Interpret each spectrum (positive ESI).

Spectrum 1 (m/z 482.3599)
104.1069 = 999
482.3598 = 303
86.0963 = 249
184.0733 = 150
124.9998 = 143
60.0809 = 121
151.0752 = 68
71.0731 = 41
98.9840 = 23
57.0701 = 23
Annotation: Characteristic ions: 104.1069 choline. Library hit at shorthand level: LPC O-16:0 | C24H52NO6P | [M+H]+. Class: ether lysophosphatidylcholine. Eluted at 8.0 min.

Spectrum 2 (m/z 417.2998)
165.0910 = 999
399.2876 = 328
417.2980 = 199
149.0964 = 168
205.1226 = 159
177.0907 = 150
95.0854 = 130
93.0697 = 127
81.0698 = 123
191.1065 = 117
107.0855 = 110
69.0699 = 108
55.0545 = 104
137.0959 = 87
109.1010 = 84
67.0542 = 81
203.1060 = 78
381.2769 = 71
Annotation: Peaks explained: 399.2876 C26H39O3+, 205.1226 C13H17O2+, 165.0910 C10H13O2+, 149.0964 C10H13O+. Ion formula C26H41O4+; adduct and structure open. Class: Prenol lipids. (p = 1.00). Eluted at 7.9 min.

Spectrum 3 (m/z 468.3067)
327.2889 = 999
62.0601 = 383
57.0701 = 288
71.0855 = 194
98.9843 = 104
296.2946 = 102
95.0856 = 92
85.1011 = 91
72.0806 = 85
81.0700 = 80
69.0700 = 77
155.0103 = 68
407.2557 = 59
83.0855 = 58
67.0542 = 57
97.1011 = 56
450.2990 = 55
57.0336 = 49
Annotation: Fragment formulas: 327.2889 C20H39O3+, 62.0601 C2H8NO+. [M+H]+ of LPE 17:0, C22H46NO7P (rule-based lipid annotation). Eluted at 8.0 min.

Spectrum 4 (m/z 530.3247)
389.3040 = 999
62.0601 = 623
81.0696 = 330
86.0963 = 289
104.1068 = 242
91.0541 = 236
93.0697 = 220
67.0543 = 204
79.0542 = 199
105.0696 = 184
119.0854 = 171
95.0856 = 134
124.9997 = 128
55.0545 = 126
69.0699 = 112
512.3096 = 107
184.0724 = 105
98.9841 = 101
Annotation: Main product ions: 389.3040 C25H41O3+, 86.0963 C5H12N+, 81.0696 C6H9+, 62.0601 C2H8NO+. Ion formula C27H49NO7P+; adduct and structure open. Class: Glycerophospholipids. (p = 1.00). Eluted at 7.8 min.

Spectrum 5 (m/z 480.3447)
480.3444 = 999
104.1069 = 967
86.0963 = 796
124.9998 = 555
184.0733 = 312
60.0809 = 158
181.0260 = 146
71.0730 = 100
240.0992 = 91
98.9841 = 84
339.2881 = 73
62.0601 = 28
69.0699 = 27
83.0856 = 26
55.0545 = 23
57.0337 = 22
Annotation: Fragment formulas: 184.0733 C5H15NO4P+, 124.9998 C2H6O4P+, 104.1069 C5H14NO+, 86.0963 C5H12N+. Ion formula C24H51NO6P+; adduct and structure open. Class: Glycerophospholipids. (p = 1.00). Eluted at 7.8 min.

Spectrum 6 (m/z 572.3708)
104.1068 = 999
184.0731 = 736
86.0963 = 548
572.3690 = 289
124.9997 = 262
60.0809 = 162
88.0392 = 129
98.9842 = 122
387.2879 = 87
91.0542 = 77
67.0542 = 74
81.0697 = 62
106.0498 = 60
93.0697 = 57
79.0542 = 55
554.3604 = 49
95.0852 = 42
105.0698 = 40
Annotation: Fragments: 184.0731 C5H15NO4P+, 124.9997 C2H6O4P+, 104.1068 C5H14NO+, 88.0392 C3H6NO2+, 86.0963 C5H12N+, 60.0809 C3H10N+. Level 3: LPC 22:4 | C30H54NO7P | [M+H]+. Eluted at 7.9 min.

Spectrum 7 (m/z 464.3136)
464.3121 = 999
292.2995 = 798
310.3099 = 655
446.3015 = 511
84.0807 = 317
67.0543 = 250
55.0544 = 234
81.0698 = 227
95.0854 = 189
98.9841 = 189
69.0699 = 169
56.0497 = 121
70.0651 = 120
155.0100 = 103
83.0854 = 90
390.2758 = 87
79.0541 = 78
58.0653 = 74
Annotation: Fragments: 446.3015 C23H45NO5P+, 310.3099 C20H40NO+, 292.2995 C20H38N+. Ion formula C23H47NO6P+; adduct and structure open. (p = 1.00). Eluted at 7.9 min.

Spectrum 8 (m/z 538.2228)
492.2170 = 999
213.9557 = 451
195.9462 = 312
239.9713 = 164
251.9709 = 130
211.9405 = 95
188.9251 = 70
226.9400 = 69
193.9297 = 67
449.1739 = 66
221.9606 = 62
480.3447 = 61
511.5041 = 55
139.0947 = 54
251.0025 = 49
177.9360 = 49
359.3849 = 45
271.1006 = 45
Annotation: No annotation. Eluted at 7.8 min.

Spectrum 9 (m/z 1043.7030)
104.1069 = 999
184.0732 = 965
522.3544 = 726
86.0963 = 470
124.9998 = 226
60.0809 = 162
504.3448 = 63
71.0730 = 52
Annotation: Main product ions: 184.0732 C5H15NO4P+, 104.1069 C5H14NO+, 86.0963 C5H12N+. Ion formula C52H105N2O14P2+; adduct and structure open. Class: Glycerophospholipids. (p = 0.99). Eluted at 7.8 min.

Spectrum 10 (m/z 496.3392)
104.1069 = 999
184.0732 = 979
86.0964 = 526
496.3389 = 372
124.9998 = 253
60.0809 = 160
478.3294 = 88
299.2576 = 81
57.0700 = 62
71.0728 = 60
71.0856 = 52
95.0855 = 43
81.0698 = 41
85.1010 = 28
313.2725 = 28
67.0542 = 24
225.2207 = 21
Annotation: Fragment formulas: 184.0732 C5H15NO4P+, 104.1069 C5H14NO+. LPC 16:0, C24H50NO7P, [M+H]+; lysophosphatidylcholine by its class-specific fragments. Eluted at 7.9 min.

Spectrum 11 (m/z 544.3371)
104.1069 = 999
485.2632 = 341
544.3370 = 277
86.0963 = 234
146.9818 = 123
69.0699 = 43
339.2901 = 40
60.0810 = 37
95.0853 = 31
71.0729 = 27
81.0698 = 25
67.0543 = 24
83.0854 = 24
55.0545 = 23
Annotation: Neutral losses: C3H9N (trimethylamine) to 485.2632. Marker ions: 104.1069 choline. C26H52NO7P, seen as [M+Na]+: LPC 18:1. Eluted at 7.9 min.

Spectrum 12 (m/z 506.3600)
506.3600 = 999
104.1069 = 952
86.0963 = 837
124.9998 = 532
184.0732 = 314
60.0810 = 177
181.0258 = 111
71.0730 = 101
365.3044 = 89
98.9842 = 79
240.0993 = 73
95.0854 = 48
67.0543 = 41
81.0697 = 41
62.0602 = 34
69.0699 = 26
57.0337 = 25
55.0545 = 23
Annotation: Assigned ions: 184.0732 C5H15NO4P+, 124.9998 C2H6O4P+, 104.1069 C5H14NO+, 86.0963 C5H12N+. Likely formula C26H52NO6P ([M+H]+, ion C26H53NO6P+). Class: Glycerophospholipids. (p = 0.94). Eluted at 7.9 min.

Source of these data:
Organism: Mus musculus
Mass spectrometer: Q Exactive
Title: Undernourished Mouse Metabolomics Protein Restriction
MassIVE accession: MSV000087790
